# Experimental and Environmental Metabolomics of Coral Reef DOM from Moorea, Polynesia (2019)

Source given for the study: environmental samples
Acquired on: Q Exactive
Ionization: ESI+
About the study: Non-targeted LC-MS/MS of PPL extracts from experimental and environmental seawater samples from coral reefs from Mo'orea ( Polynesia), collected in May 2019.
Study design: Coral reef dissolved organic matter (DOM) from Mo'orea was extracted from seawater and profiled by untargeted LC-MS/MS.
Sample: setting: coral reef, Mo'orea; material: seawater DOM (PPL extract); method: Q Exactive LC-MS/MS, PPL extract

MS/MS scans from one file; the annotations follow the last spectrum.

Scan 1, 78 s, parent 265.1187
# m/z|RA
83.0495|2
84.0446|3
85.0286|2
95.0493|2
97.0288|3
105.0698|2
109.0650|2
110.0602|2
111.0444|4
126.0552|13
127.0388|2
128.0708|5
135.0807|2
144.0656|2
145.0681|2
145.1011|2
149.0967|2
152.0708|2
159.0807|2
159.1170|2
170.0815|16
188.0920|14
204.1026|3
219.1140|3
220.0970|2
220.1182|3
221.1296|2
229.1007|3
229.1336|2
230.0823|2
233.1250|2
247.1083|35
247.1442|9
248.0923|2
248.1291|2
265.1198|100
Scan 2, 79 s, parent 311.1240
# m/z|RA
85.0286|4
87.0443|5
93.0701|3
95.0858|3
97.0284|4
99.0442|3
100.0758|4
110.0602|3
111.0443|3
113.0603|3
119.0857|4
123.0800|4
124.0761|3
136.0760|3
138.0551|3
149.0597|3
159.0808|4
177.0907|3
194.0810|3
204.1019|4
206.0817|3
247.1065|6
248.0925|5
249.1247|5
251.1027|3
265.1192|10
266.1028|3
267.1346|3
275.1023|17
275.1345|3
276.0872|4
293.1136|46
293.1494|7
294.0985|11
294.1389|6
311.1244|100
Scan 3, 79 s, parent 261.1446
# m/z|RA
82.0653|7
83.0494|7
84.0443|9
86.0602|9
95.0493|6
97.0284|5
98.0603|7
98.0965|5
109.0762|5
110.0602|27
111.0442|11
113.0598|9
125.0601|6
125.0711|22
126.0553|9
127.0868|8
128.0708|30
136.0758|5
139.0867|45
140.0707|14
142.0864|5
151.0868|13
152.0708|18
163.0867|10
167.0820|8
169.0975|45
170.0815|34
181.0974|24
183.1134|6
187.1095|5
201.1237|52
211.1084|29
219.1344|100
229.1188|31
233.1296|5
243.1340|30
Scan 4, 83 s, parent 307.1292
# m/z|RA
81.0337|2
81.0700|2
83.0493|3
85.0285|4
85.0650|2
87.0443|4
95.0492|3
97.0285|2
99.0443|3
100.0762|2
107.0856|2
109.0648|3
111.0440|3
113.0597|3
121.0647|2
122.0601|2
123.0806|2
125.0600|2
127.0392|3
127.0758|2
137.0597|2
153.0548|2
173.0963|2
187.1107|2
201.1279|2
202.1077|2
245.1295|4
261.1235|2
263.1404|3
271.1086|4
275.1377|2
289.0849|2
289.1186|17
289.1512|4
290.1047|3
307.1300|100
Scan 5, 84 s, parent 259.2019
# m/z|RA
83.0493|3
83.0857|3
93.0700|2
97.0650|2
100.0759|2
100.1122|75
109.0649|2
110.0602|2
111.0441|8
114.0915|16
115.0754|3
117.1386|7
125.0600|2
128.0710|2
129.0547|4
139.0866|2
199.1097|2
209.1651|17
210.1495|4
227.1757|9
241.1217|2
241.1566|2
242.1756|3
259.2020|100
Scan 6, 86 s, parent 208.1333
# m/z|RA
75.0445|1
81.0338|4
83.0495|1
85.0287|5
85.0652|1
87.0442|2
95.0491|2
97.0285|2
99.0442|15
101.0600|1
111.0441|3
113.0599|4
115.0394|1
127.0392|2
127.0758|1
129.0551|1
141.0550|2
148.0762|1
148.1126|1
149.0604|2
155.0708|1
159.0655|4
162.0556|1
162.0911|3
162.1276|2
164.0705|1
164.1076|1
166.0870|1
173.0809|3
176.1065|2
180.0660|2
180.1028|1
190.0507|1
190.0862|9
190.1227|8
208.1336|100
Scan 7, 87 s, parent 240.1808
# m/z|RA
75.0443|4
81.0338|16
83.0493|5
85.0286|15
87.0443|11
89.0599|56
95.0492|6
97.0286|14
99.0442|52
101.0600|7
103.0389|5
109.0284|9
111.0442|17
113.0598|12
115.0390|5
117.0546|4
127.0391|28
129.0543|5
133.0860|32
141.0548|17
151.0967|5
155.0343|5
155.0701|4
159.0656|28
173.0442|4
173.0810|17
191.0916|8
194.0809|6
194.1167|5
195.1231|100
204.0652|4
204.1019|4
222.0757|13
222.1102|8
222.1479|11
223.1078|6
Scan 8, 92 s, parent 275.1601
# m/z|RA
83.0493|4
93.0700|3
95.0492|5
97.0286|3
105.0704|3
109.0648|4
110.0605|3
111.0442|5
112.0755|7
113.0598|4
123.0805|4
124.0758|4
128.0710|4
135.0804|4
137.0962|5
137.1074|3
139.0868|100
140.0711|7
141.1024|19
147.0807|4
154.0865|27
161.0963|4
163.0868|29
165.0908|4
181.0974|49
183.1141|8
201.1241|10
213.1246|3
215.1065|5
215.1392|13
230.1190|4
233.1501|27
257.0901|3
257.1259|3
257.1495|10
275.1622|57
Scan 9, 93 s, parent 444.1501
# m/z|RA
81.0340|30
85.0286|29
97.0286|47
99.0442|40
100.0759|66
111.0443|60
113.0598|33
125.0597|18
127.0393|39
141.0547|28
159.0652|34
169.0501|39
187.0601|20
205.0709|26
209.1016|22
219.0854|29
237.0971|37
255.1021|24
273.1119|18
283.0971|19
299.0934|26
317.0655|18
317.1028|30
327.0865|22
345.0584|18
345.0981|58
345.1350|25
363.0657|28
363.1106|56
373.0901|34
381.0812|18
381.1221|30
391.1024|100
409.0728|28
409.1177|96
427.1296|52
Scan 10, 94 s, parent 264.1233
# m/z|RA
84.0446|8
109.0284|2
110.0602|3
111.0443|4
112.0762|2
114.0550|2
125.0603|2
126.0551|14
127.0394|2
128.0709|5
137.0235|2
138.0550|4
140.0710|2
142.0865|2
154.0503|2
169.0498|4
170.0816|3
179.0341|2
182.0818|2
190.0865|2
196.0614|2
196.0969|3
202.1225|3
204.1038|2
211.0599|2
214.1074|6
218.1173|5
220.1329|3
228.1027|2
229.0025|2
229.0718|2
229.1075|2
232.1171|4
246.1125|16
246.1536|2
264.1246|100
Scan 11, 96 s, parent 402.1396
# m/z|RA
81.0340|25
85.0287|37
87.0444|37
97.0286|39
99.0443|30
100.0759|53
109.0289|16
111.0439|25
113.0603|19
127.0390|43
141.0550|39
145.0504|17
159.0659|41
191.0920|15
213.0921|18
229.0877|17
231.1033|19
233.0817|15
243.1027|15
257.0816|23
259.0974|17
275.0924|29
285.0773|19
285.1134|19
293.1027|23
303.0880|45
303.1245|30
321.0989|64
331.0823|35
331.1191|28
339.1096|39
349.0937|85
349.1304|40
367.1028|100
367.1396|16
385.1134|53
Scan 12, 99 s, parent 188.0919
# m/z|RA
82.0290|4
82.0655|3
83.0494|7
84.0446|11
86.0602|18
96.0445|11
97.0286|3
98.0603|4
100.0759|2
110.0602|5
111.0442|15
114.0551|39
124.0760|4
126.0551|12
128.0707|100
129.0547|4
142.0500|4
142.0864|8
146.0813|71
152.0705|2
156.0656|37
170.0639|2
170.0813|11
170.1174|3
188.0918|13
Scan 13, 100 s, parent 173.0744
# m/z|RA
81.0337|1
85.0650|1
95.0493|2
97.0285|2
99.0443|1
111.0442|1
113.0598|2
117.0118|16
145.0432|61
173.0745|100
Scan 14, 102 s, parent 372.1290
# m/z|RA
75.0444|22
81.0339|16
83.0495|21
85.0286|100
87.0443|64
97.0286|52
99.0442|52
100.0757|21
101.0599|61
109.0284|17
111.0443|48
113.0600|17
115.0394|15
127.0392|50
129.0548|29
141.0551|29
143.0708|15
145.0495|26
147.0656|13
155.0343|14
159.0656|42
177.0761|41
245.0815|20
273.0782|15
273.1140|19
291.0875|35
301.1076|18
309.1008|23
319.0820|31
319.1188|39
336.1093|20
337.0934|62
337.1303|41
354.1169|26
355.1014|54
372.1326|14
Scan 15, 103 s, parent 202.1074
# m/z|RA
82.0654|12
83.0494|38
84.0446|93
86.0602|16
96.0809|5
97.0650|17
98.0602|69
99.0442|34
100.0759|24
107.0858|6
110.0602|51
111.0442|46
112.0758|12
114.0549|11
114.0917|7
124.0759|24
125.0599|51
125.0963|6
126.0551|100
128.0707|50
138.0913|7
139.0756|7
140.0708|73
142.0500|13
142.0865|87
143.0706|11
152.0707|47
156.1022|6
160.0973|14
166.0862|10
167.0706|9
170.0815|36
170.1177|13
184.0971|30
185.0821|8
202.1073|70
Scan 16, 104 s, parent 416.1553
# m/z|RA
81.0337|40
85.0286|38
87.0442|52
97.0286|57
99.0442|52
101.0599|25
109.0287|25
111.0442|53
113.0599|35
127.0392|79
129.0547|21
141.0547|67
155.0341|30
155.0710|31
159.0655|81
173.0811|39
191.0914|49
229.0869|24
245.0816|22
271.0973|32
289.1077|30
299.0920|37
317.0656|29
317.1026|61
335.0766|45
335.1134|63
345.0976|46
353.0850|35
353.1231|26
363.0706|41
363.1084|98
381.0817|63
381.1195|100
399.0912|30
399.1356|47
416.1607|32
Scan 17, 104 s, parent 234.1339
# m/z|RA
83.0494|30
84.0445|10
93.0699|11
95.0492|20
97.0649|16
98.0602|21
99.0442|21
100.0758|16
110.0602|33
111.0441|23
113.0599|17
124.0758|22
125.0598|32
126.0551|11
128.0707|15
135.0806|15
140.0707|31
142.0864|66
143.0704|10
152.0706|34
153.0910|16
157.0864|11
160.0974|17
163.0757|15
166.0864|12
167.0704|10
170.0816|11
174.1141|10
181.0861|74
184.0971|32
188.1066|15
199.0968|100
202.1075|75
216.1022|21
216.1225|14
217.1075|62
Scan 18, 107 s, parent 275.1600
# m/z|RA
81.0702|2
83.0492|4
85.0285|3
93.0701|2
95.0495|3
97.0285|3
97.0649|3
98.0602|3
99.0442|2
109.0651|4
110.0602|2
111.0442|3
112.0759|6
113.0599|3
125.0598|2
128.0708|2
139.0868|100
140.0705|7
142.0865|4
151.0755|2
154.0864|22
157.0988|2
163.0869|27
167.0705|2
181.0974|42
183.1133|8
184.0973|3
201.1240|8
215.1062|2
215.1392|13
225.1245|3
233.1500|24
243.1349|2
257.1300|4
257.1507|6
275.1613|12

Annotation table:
1 (265.1187): Ion formula C13H17N2O4+; adduct and structure open.
Peak assignments: m/z 83.0495 C5H7O+; m/z 84.0446 C4H6NO+; m/z 85.0286 C4H5O2+; m/z 95.0493 C6H7O+; m/z 97.0288 C5H5O2+; m/z 105.0698 C8H9+; m/z 109.0650 C7H9O+; m/z 110.0602 C6H8NO+; m/z 111.0444 C6H7O2+; m/z 126.0552 C6H8NO2+; m/z 127.0388 C6H7O3+; m/z 128.0708 C6H10NO2+; m/z 135.0807 C9H11O+; m/z 144.0656 C6H10NO3+; m/z 145.1011 C11H13+; m/z 149.0967 C10H13O+; m/z 152.0708 C8H10NO2+; m/z 159.0807 C11H11O+; m/z 159.1170 C12H15+; m/z 170.0815 C8H12NO3+ loss of C5H5NO; m/z 188.0920 C8H14NO4+ loss of C5H3N; m/z 204.1026 C12H14NO2+ loss of CH3NO2; m/z 219.1140 C12H15N2O2+ loss of CH2O2; m/z 220.0970 C12H14NO3+ loss of CH3NO; m/z 221.1296 C12H17N2O2+ loss of CO2; m/z 230.0823 C13H12NO3+ loss of H2O + NH3; m/z 247.1083 C13H15N2O3+ loss of H2O; m/z 248.0923 C13H14NO4+ loss of NH3; m/z 265.1198 precursor
2 (311.1240): Ion C14H19N2O6+, likely [M+H]+ of C14H18N2O6; structure open.
Peak assignments: m/z 85.0286 C4H5O2+; m/z 87.0443 C4H7O2+; m/z 93.0701 C7H9+; m/z 95.0858 C7H11+; m/z 97.0284 C5H5O2+; m/z 99.0442 C5H7O2+; m/z 100.0758 C5H10NO+; m/z 110.0602 C6H8NO+; m/z 111.0443 C6H7O2+; m/z 113.0603 C6H9O2+; m/z 119.0857 C9H11+; m/z 123.0800 C8H11O+; m/z 124.0761 C7H10NO+; m/z 136.0760 C8H10NO+; m/z 138.0551 C7H8NO2+; m/z 149.0597 C9H9O2+; m/z 159.0808 C11H11O+; m/z 177.0907 C11H13O2+; m/z 194.0810 C10H12NO3+; m/z 204.1019 C12H14NO2+; m/z 206.0817 C11H12NO3+; m/z 248.0925 C13H14NO4+ loss of CH5NO2; m/z 251.1027 C12H15N2O4+ loss of C2H4O2; m/z 265.1192 C13H17N2O4+ loss of CH2O2; m/z 266.1028 C13H16NO5+ loss of CH3NO; m/z 267.1346 C13H19N2O4+ loss of CO2; m/z 275.1023 C14H15N2O4+ loss of 2 H2O; m/z 276.0872 C14H14NO5+ loss of H2O + NH3; m/z 293.1136 C14H17N2O5+ loss of H2O; m/z 294.0985 C14H16NO6+ loss of NH3; m/z 311.1244 precursor
3 (261.1446): Ion formula C11H21N2O5+; adduct and structure open.
Peak assignments: m/z 82.0653 C5H8N+; m/z 83.0494 C5H7O+; m/z 84.0443 C4H6NO+; m/z 86.0602 C4H8NO+; m/z 95.0493 C6H7O+; m/z 97.0284 C5H5O2+; m/z 98.0603 C5H8NO+; m/z 98.0965 C6H12N+; m/z 109.0762 C6H9N2+; m/z 110.0602 C6H8NO+; m/z 111.0442 C6H7O2+; m/z 113.0598 C6H9O2+; m/z 125.0601 C7H9O2+; m/z 125.0711 C6H9N2O+; m/z 126.0553 C6H8NO2+; m/z 127.0868 C6H11N2O+; m/z 128.0708 C6H10NO2+; m/z 136.0758 C8H10NO+; m/z 139.0867 C7H11N2O+; m/z 140.0707 C7H10NO2+; m/z 142.0864 C7H12NO2+; m/z 151.0868 C8H11N2O+; m/z 152.0708 C8H10NO2+; m/z 163.0867 C9H11N2O+ loss of C2H10O4; m/z 167.0820 C8H11N2O2+ loss of C3H10O3; m/z 169.0975 C8H13N2O2+ loss of C3H8O3; m/z 170.0815 C8H12NO3+ loss of C3H9NO2; m/z 181.0974 C9H13N2O2+ loss of C2H8O3; m/z 183.1134 C9H15N2O2+ loss of C2H6O3; m/z 201.1237 C9H17N2O3+ loss of C2H4O2; m/z 211.1084 C10H15N2O3+ loss of CH6O2; m/z 219.1344 C9H19N2O4+ loss of C2H2O; m/z 229.1188 C10H17N2O4+ loss of CH4O; m/z 243.1340 C11H19N2O4+ loss of H2O
4 (307.1292): Ion formula C15H19N2O5+; adduct and structure open.
Peak assignments: m/z 81.0337 C5H5O+; m/z 81.0700 C6H9+; m/z 83.0493 C5H7O+; m/z 85.0285 C4H5O2+; m/z 85.0650 C5H9O+; m/z 87.0443 C4H7O2+; m/z 95.0492 C6H7O+; m/z 97.0285 C5H5O2+; m/z 99.0443 C5H7O2+; m/z 100.0762 C5H10NO+; m/z 107.0856 C8H11+; m/z 109.0648 C7H9O+; m/z 111.0440 C6H7O2+; m/z 113.0597 C6H9O2+; m/z 121.0647 C8H9O+; m/z 122.0601 C7H8NO+; m/z 123.0806 C8H11O+; m/z 125.0600 C7H9O2+; m/z 127.0392 C6H7O3+; m/z 127.0758 C7H11O2+; m/z 137.0597 C8H9O2+; m/z 153.0548 C8H9O3+; m/z 173.0963 C12H13O+; m/z 201.1279 C14H17O+; m/z 202.1077 C9H16NO4+; m/z 245.1295 C14H17N2O2+ loss of CH2O3; m/z 261.1235 C14H17N2O3+ loss of CH2O2; m/z 271.1086 C15H15N2O3+ loss of 2 H2O; m/z 289.1186 C15H17N2O4+ loss of H2O; m/z 307.1300 precursor
5 (259.2019): Ion C13H27N2O3+, likely [M+H]+ of C13H26N2O3; structure open.
Possible structures for C13H26N2O3 [M+H]+ (probability): methyl 6-(6-aminohexylamino)-6-oxohexanoate, COC(=O)CCCCC(=O)NCCCCCCN, p=0.45; 7-(6-aminohexylamino)-7-oxoheptanoic acid, NCCCCCCNC(=O)CCCCCC(=O)O, p=0.18; none of these, p=0.37
Peak assignments: m/z 83.0857 C6H11+; m/z 100.1122 C6H14N+; m/z 111.0441 C6H7O2+; m/z 114.0915 C6H12NO+; m/z 117.1386 C6H17N2+; m/z 129.0547 C6H9O3+; m/z 209.1651 C12H21N2O+ loss of CH6O2; m/z 210.1495 C12H20NO2+ loss of CH7NO; m/z 227.1757 C12H23N2O2+ loss of CH4O; m/z 242.1756 C13H24NO3+ loss of NH3; m/z 259.2020 precursor
6 (208.1333): Ion formula C12H18NO2+; adduct and structure open.
Peak assignments: m/z 75.0445 C3H7O2+; m/z 81.0338 C5H5O+; m/z 83.0495 C5H7O+; m/z 85.0287 C4H5O2+; m/z 85.0652 C5H9O+; m/z 87.0442 C4H7O2+; m/z 95.0491 C6H7O+; m/z 97.0285 C5H5O2+; m/z 99.0442 C5H7O2+; m/z 101.0600 C5H9O2+; m/z 111.0441 C6H7O2+ loss of C6H11N; m/z 113.0599 C6H9O2+ loss of C6H9N; m/z 127.0758 C7H11O2+ loss of C5H7N; m/z 148.0762 C9H10NO+ loss of C3H8O; m/z 148.1126 C10H14N+ loss of C2H4O2; m/z 149.0604 C9H9O2+ loss of C3H9N; m/z 162.0911 C10H12NO+ loss of C2H6O; m/z 162.1276 C11H16N+ loss of CH2O2; m/z 164.0705 C9H10NO2+ loss of C3H8; m/z 164.1076 C10H14NO+ loss of C2H4O; m/z 166.0870 C9H12NO2+ loss of C3H6; m/z 176.1065 C11H14NO+ loss of CH4O; m/z 180.1028 C10H14NO2+ loss of C2H4; m/z 190.1227 C12H16NO+ loss of H2O; m/z 208.1336 precursor
7 (240.1808): Ion C10H26NO5+, likely [M+NH4]+ of C10H22O5; structure open.
Peak assignments: m/z 81.0338 C5H5O+; m/z 83.0493 C5H7O+; m/z 85.0286 C4H5O2+; m/z 87.0443 C4H7O2+; m/z 89.0599 C4H9O2+; m/z 95.0492 C6H7O+; m/z 97.0286 C5H5O2+; m/z 99.0442 C5H7O2+; m/z 101.0600 C5H9O2+; m/z 103.0389 C4H7O3+; m/z 111.0442 C6H7O2+; m/z 113.0598 C6H9O2+; m/z 115.0390 C5H7O3+; m/z 129.0543 C6H9O3+; m/z 151.0967 C6H15O4+ loss of C4H11NO; m/z 195.1231 C8H19O5+ loss of C2H7N
8 (275.1601): Not annotated.
9 (444.1501): Ion formula C19H26NO11+; adduct and structure open.
Peak assignments: m/z 81.0340 C5H5O+; m/z 85.0286 C4H5O2+; m/z 97.0286 C5H5O2+; m/z 99.0442 C5H7O2+; m/z 111.0443 C6H7O2+; m/z 113.0598 C6H9O2+; m/z 125.0597 C7H9O2+; m/z 127.0393 C6H7O3+; m/z 141.0547 C7H9O3+; m/z 159.0652 C7H11O4+; m/z 169.0501 C8H9O4+; m/z 187.0601 C8H11O5+; m/z 205.0709 C8H13O6+; m/z 209.1016 C8H17O6+; m/z 237.0971 C9H17O7+; m/z 255.1021 C16H15O3+; m/z 273.1119 C16H17O4+; m/z 283.0971 C17H15O4+; m/z 317.0655 C16H13O7+; m/z 317.1028 C17H17O6+; m/z 327.0865 C18H15O6+; m/z 345.0981 C18H17O7+ loss of CH9NO4; m/z 381.0812 C17H17O10+ loss of C2H9NO; m/z 391.1024 C19H19O9+ loss of 2 H2O + NH3
10 (264.1233): Ion formula C14H18NO4+; adduct and structure open.
Peak assignments: m/z 84.0446 C4H6NO+; m/z 109.0284 C6H5O2+; m/z 110.0602 C6H8NO+; m/z 111.0443 C6H7O2+; m/z 112.0762 C6H10NO+; m/z 114.0550 C5H8NO2+; m/z 125.0603 C7H9O2+; m/z 126.0551 C6H8NO2+; m/z 127.0394 C6H7O3+; m/z 128.0709 C6H10NO2+; m/z 137.0235 C7H5O3+; m/z 138.0550 C7H8NO2+; m/z 140.0710 C7H10NO2+; m/z 142.0865 C7H12NO2+; m/z 154.0503 C7H8NO3+; m/z 169.0498 C8H9O4+ loss of C6H9N; m/z 170.0816 C8H12NO3+ loss of C6H6O; m/z 179.0341 C9H7O4+ loss of C5H11N; m/z 182.0818 C9H12NO3+ loss of C5H6O; m/z 190.0865 C11H12NO2+ loss of C3H6O2; m/z 196.0614 C9H10NO4+ loss of C5H8; m/z 196.0969 C10H14NO3+ loss of C4H4O; m/z 202.1225 C13H16NO+ loss of CH2O3; m/z 214.1074 C10H16NO4+ loss of C4H2; m/z 218.1173 C13H16NO2+ loss of CH2O2; m/z 220.1329 C13H18NO2+ loss of CO2; m/z 228.1027 C14H14NO2+ loss of 2 H2O; m/z 246.1125 C14H16NO3+ loss of H2O; m/z 264.1246 precursor
11 (402.1396): Ion formula C17H24NO10+; adduct and structure open.
Peak assignments: m/z 81.0340 C5H5O+; m/z 85.0287 C4H5O2+; m/z 87.0444 C4H7O2+; m/z 97.0286 C5H5O2+; m/z 99.0443 C5H7O2+; m/z 109.0289 C6H5O2+; m/z 111.0439 C6H7O2+; m/z 113.0603 C6H9O2+; m/z 127.0390 C6H7O3+; m/z 141.0550 C7H9O3+; m/z 145.0504 C6H9O4+; m/z 159.0659 C7H11O4+; m/z 191.0920 C8H15O5+; m/z 213.0921 C14H13O2+; m/z 233.0817 C13H13O4+; m/z 243.1027 C15H15O3+; m/z 257.0816 C15H13O4+; m/z 259.0974 C15H15O4+; m/z 275.0924 C15H15O5+; m/z 293.1027 C15H17O6+; m/z 331.0823 C17H15O7+ loss of H9NO3; m/z 367.1028 C17H19O9+ loss of H2O + NH3; m/z 385.1134 C17H21O10+ loss of NH3
12 (188.0919): Ion formula C8H14NO4+; adduct and structure open. Likely class: Organooxygen compounds.
Peak assignments: m/z 82.0290 C4H4NO+; m/z 83.0494 C5H7O+; m/z 84.0446 C4H6NO+; m/z 86.0602 C4H8NO+; m/z 96.0445 C5H6NO+ loss of C3H8O3; m/z 110.0602 C6H8NO+ loss of C2H6O3; m/z 111.0442 C6H7O2+ loss of C2H7NO2; m/z 114.0551 C5H8NO2+ loss of C3H6O2; m/z 126.0551 C6H8NO2+ loss of C2H6O2; m/z 128.0707 C6H10NO2+ loss of C2H4O2; m/z 129.0547 C6H9O3+ loss of C2H5NO; m/z 142.0864 C7H12NO2+ loss of CH2O2; m/z 146.0813 C6H12NO3+ loss of C2H2O; m/z 156.0656 C7H10NO3+ loss of CH4O; m/z 170.0813 C8H12NO3+ loss of H2O; m/z 188.0918 precursor
13 (173.0744): Ion C7H13N2OS+, likely [M+H]+ of C7H12N2OS; structure open.
Peak assignments: m/z 117.0118 C3H5N2OS+ loss of C4H8; m/z 145.0432 C5H9N2OS+ loss of C2H4; m/z 173.0745 precursor
14 (372.1290): Ion formula C16H22NO9+; adduct and structure open.
Peak assignments: m/z 75.0444 C3H7O2+; m/z 81.0339 C5H5O+; m/z 83.0495 C5H7O+; m/z 85.0286 C4H5O2+; m/z 87.0443 C4H7O2+; m/z 97.0286 C5H5O2+; m/z 99.0442 C5H7O2+; m/z 101.0599 C5H9O2+; m/z 109.0284 C6H5O2+; m/z 111.0443 C6H7O2+; m/z 113.0600 C6H9O2+; m/z 115.0394 C5H7O3+; m/z 127.0392 C6H7O3+; m/z 129.0548 C6H9O3+; m/z 141.0551 C7H9O3+; m/z 143.0708 C7H11O3+; m/z 145.0495 C6H9O4+; m/z 147.0656 C6H11O4+; m/z 155.0343 C7H7O4+; m/z 159.0656 C7H11O4+; m/z 177.0761 C7H13O5+; m/z 245.0815 C14H13O4+; m/z 291.0875 C15H15O6+ loss of CH7NO3; m/z 319.0820 C16H15O7+ loss of 2 H2O + NH3; m/z 336.1093 C16H18NO7+ loss of 2 H2O; m/z 372.1326 precursor
15 (202.1074): Ion formula C9H16NO4+; adduct and structure open. Possibly formed in the source.
Peak assignments: m/z 82.0654 C5H8N+; m/z 83.0494 C5H7O+; m/z 84.0446 C4H6NO+; m/z 86.0602 C4H8NO+; m/z 96.0809 C6H10N+; m/z 97.0650 C6H9O+; m/z 98.0602 C5H8NO+; m/z 99.0442 C5H7O2+; m/z 100.0759 C5H10NO+; m/z 107.0858 C8H11+ loss of CH5NO4; m/z 110.0602 C6H8NO+ loss of C3H8O3; m/z 111.0442 C6H7O2+ loss of C3H9NO2; m/z 112.0758 C6H10NO+ loss of C3H6O3; m/z 114.0549 C5H8NO2+ loss of C4H8O2; m/z 114.0917 C6H12NO+ loss of C3H4O3; m/z 124.0759 C7H10NO+ loss of C2H6O3; m/z 125.0599 C7H9O2+ loss of C2H7NO2; m/z 125.0963 C8H13O+ loss of CH3NO3; m/z 126.0551 C6H8NO2+ loss of C3H8O2; m/z 128.0707 C6H10NO2+ loss of C3H6O2; m/z 138.0913 C8H12NO+ loss of CH2O2 + H2O; m/z 139.0756 C8H11O2+ loss of CH5NO2; m/z 140.0708 C7H10NO2+ loss of C2H6O2; m/z 142.0500 C6H8NO3+ loss of C3H8O; m/z 142.0865 C7H12NO2+ loss of C2H4O2; m/z 143.0706 C7H11O3+ loss of C2H5NO; m/z 152.0707 C8H10NO2+ loss of CH6O2; m/z 156.1022 C8H14NO2+ loss of CH2O2; m/z 160.0973 C7H14NO3+ loss of C2H2O; m/z 166.0862 C9H12NO2+ loss of 2 H2O; m/z 167.0706 C9H11O3+ loss of H2O + NH3; m/z 170.0815 C8H12NO3+ loss of CH4O; m/z 184.0971 C9H14NO3+ loss of H2O; m/z 202.1073 precursor
16 (416.1553): Ion C18H26NO10+, likely [M+NH4]+ of C18H22O10; structure open.
Peak assignments: m/z 81.0337 C5H5O+; m/z 85.0286 C4H5O2+; m/z 87.0442 C4H7O2+; m/z 97.0286 C5H5O2+; m/z 99.0442 C5H7O2+; m/z 101.0599 C5H9O2+; m/z 109.0287 C6H5O2+; m/z 111.0442 C6H7O2+; m/z 113.0599 C6H9O2+; m/z 127.0392 C6H7O3+; m/z 129.0547 C6H9O3+; m/z 141.0547 C7H9O3+; m/z 155.0341 C7H7O4+; m/z 155.0710 C8H11O3+; m/z 159.0655 C7H11O4+; m/z 173.0811 C8H13O4+; m/z 191.0914 C8H15O5+; m/z 271.0973 C16H15O4+; m/z 289.1077 C16H17O5+; m/z 299.0920 C17H15O5+; m/z 317.0656 C16H13O7+ loss of C2H13NO3; m/z 317.1026 C17H17O6+ loss of CH9NO4; m/z 335.0766 C16H15O8+ loss of C2H11NO2; m/z 335.1134 C17H19O7+ loss of CH7NO3; m/z 345.0976 C18H17O7+ loss of H9NO3; m/z 353.1231 C17H21O8+ loss of CH5NO2; m/z 363.1084 C18H19O8+ loss of 2 H2O + NH3; m/z 381.1195 C18H21O9+ loss of H2O + NH3
17 (234.1339): Ion C10H20NO5+, likely [M+H]+ of C10H19NO5; structure open.
Peak assignments: m/z 83.0494 C5H7O+; m/z 84.0445 C4H6NO+; m/z 93.0699 C7H9+; m/z 95.0492 C6H7O+; m/z 97.0649 C6H9O+; m/z 98.0602 C5H8NO+; m/z 99.0442 C5H7O2+; m/z 100.0758 C5H10NO+; m/z 110.0602 C6H8NO+; m/z 111.0441 C6H7O2+; m/z 113.0599 C6H9O2+; m/z 124.0758 C7H10NO+; m/z 125.0598 C7H9O2+; m/z 126.0551 C6H8NO2+; m/z 128.0707 C6H10NO2+; m/z 135.0806 C9H11O+ loss of CH9NO4; m/z 140.0707 C7H10NO2+ loss of C3H10O3; m/z 142.0864 C7H12NO2+ loss of C3H8O3; m/z 143.0704 C7H11O3+ loss of C3H9NO2; m/z 152.0706 C8H10NO2+ loss of C2H10O3; m/z 153.0910 C9H13O2+ loss of CH7NO3; m/z 157.0864 C8H13O3+ loss of C2H7NO2; m/z 160.0974 C7H14NO3+ loss of C3H6O2; m/z 163.0757 C10H11O2+ loss of H9NO3; m/z 166.0864 C9H12NO2+ loss of CH8O3; m/z 167.0704 C9H11O3+ loss of CH9NO2; m/z 170.0816 C8H12NO3+ loss of C2H8O2; m/z 181.0861 C10H13O3+ loss of 2 H2O + NH3; m/z 184.0971 C9H14NO3+ loss of CH6O2; m/z 199.0968 C10H15O4+ loss of H2O + NH3; m/z 202.1075 C9H16NO4+ loss of CH4O; m/z 216.1225 C10H18NO4+ loss of H2O; m/z 217.1075 C10H17O5+ loss of NH3
18 (275.1600): Ion formula C12H23N2O5+; adduct and structure open.
Peak assignments: m/z 112.0759 C6H10NO+; m/z 139.0868 C7H11N2O+; m/z 140.0705 C7H10NO2+; m/z 154.0864 C8H12NO2+; m/z 163.0869 C9H11N2O+; m/z 181.0974 C9H13N2O2+ loss of C3H10O3; m/z 183.1133 C9H15N2O2+ loss of C3H8O3; m/z 201.1240 C9H17N2O3+ loss of C3H6O2; m/z 215.1392 C10H19N2O3+ loss of C2H4O2; m/z 233.1500 C10H21N2O4+ loss of C2H2O; m/z 257.1507 C12H21N2O4+ loss of H2O; m/z 275.1613 precursor
